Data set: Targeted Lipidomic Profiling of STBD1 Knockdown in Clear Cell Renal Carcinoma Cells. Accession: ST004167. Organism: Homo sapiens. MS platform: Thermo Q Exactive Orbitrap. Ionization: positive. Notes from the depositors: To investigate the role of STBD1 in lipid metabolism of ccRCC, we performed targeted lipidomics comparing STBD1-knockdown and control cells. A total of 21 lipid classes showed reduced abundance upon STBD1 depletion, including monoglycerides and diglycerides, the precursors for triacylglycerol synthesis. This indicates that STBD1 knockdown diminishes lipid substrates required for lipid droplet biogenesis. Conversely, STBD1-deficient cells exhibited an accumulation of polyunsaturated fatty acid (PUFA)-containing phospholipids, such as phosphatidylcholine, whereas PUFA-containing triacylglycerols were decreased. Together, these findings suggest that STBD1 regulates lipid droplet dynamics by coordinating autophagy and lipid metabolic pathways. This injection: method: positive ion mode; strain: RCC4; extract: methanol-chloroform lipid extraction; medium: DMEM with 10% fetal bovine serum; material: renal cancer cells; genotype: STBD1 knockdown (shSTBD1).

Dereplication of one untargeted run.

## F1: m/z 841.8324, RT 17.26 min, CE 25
[m/z 85.1018: 67 [C6H13+] | m/z 229.9645: 43 | m/z 566.5571: 48 | m/z 567.5601: 100]
Best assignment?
Ion formula C52H109N2O5+; adduct and structure open. This ion alone may not settle the call.

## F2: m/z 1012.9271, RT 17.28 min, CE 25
[m/z 81.0707: 27 [C6H9+] | m/z 83.0863: 16 [C6H11+] | m/z 95.0861: 31 [C7H11+] | m/z 109.1017: 20 [C8H13+] | m/z 265.2529: 14 | m/z 601.5183: 18 | m/z 603.5350: 54 | m/z 685.6117: 18 | m/z 713.6447: 100 | m/z 715.6610: 18 [C47H87O4+]]
Which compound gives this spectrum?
Lipid: TG 62:4 (C65H118O6, [M+NH4]+).

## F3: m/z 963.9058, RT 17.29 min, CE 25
[m/z 95.0861: 52 [C7H11+] | m/z 97.1018: 40 [C7H13+] | m/z 578.5237: 52 | m/z 579.5266: 82 | m/z 580.5296: 45 | m/z 662.6129: 62 [C42H80NO4+] | m/z 663.6204: 100 | m/z 664.6223: 79 | m/z 689.6376: 64 [C44H83NO4+•] | m/z 690.6396: 67]
Which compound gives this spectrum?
Ion formula C60H119N2O6+; adduct and structure open. This ion alone may not settle the call.

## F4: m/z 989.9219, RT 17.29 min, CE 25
[m/z 81.0706: 33 [C6H9+] | m/z 83.0863: 29 [C6H11+] | m/z 95.0860: 37 [C7H11+] | m/z 109.1018: 29 [C8H13+] | m/z 604.5379: 29 | m/z 605.5406: 59 [C38H71NO4+•] | m/z 606.5441: 36 | m/z 688.6317: 55 | m/z 689.6357: 100 [C44H83NO4+•] | m/z 690.6379: 96]
Which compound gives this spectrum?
Ion formula C62H121N2O6+; adduct and structure open. This ion alone may not settle the call.

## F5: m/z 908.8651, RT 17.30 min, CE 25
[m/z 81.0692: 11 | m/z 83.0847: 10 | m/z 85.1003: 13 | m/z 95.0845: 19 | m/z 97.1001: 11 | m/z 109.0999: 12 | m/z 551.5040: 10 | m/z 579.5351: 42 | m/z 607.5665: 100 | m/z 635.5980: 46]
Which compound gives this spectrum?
Level 3: TG 54:0 | C57H110O6 | [M+NH4]+.

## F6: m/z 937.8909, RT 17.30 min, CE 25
[m/z 95.0861: 56 [C7H11+] | m/z 553.5101: 37 | m/z 607.5588: 39 | m/z 635.5886: 67 | m/z 636.5938: 78 [C40H78NO4+] | m/z 637.6035: 40 | m/z 638.6057: 37 | m/z 662.6204: 44 | m/z 663.6199: 100 | m/z 664.6240: 99]
Identity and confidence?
Ion formula C58H117N2O6+; adduct and structure open. This ion alone may not settle the call.

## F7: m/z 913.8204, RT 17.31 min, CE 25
[m/z 85.1019: 2 [C6H13+] | m/z 95.0862: 3 [C7H11+] | m/z 109.1016: 2 [C8H13+] | m/z 579.5350: 3 [C35H72NaO4+] | m/z 601.5167: 4 | m/z 607.5657: 7 [C37H76NaO4+] | m/z 629.5489: 9 [C39H74NaO4+] | m/z 635.5967: 3 [C39H80NaO4+] | m/z 657.5801: 4 [C41H78NaO4+] | m/z 913.8197: 100 [precursor]]
Identity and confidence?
C57H110NaO6+; most likely C57H110O6 as [M+Na]+. No structure assigned. Class: Glycerolipids.

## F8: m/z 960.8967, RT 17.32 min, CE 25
[m/z 81.0706: 26 [C6H9+] | m/z 83.0863: 24 [C6H11+] | m/z 95.0861: 34 [C7H11+] | m/z 97.1017: 21 [C7H13+] | m/z 109.1016: 21 [C8H13+] | m/z 577.5197: 46 | m/z 605.5506: 20 | m/z 659.5977: 30 | m/z 661.6133: 100 | m/z 687.6290: 52]
Which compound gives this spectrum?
triacylglycerol; TG 58:2; C61H114O6; [M+NH4]+. Only the total of carbons and double bonds is known.
